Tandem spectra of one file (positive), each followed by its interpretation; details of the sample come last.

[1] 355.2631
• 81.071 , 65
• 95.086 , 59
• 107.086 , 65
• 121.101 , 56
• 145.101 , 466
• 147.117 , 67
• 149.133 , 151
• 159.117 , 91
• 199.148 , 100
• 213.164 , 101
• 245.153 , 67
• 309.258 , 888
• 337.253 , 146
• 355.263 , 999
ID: Ion formula C24H35O2+; adduct and structure open. Possibly formed in the source. It comes off at 329 s.
Fragment ions: m/z 355.263 C24H35O2+ (precursor) | m/z 337.253 C24H33O+ (H2O lost) | m/z 309.258 C23H33+ (CH2O2 lost) | m/z 213.164 C16H21+ | m/z 199.148 C15H19+ | m/z 159.117 C12H15+ | m/z 149.133 C11H17+ | m/z 147.117 C11H15+ | m/z 145.101 C11H13+ | m/z 107.086 C8H11+ | m/z 95.086 C7H11+ | m/z 81.071 C6H9+

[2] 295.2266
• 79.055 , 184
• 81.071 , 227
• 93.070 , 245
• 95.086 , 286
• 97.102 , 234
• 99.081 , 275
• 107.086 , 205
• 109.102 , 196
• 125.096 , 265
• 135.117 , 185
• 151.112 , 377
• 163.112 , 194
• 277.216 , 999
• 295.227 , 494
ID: Ion formula C18H31O3+; adduct and structure open. It comes off at 330 s.
Fragment ions: m/z 295.227 C18H31O3+ (precursor) | m/z 277.216 C18H29O2+ (H2O lost) | m/z 163.112 C11H15O+ | m/z 151.112 C10H15O+ | m/z 125.096 C8H13O+ | m/z 109.102 C8H13+ | m/z 107.086 C8H11+ | m/z 99.081 C6H11O+ | m/z 97.102 C7H13+ | m/z 95.086 C7H11+ | m/z 93.070 C7H9+ | m/z 81.071 C6H9+ | m/z 79.055 C6H7+

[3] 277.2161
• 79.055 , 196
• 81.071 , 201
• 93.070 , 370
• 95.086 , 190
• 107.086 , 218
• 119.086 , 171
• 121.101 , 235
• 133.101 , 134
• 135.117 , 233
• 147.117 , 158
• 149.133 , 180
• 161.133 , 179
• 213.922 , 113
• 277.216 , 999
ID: Ion formula C18H29O2+; adduct and structure open. It comes off at 331 s.
Fragment ions: m/z 277.216 C18H29O2+ (precursor) | m/z 161.133 C12H17+ | m/z 149.133 C11H17+ | m/z 147.117 C11H15+ | m/z 119.086 C9H11+ | m/z 107.086 C8H11+ | m/z 95.086 C7H11+ | m/z 93.070 C7H9+ | m/z 81.071 C6H9+ | m/z 79.055 C6H7+

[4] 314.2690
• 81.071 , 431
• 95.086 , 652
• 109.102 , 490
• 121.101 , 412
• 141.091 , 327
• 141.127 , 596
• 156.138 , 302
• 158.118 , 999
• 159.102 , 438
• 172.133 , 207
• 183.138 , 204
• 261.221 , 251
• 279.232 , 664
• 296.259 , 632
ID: Ion formula C18H36NO3+; adduct and structure open. Class: Fatty Acyls. It comes off at 332 s.
Fragment ions: m/z 296.259 C18H34NO2+ (H2O lost) | m/z 279.232 C18H31O2+ (H2O + NH3 lost) | m/z 261.221 C18H29O+ (2 H2O + NH3 lost) | m/z 183.138 C11H19O2+ | m/z 172.133 C9H18NO2+ | m/z 159.102 C8H15O3+ | m/z 158.118 C8H16NO2+ | m/z 156.138 C9H18NO+ | m/z 141.127 C9H17O+ | m/z 141.091 C8H13O2+ | m/z 109.102 C8H13+ | m/z 95.086 C7H11+ | m/z 81.071 C6H9+

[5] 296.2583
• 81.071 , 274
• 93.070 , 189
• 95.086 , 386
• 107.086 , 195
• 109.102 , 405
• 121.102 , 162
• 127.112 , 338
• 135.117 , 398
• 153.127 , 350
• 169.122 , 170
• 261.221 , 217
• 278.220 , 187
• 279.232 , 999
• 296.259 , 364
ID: Ion formula C18H34NO2+; adduct and structure open. It comes off at 327 s.
Fragment ions: m/z 296.259 C18H34NO2+ (precursor) | m/z 279.232 C18H31O2+ (NH3 lost) | m/z 261.221 C18H29O+ (H2O + NH3 lost) | m/z 169.122 C10H17O2+ | m/z 153.127 C10H17O+ | m/z 127.112 C8H15O+ | m/z 109.102 C8H13+ | m/z 107.086 C8H11+ | m/z 95.086 C7H11+ | m/z 93.070 C7H9+ | m/z 81.071 C6H9+

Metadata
Source: Mus musculus
MS platform: Q Exactive
Extract: methanol-water (4:1)
Material: feces
Health: healthy
Time: day 33
Method: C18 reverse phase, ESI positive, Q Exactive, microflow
Treatment: iron-supplemented diet (0.6% Fe)
Title: 09182020 Mouse diet study microflow
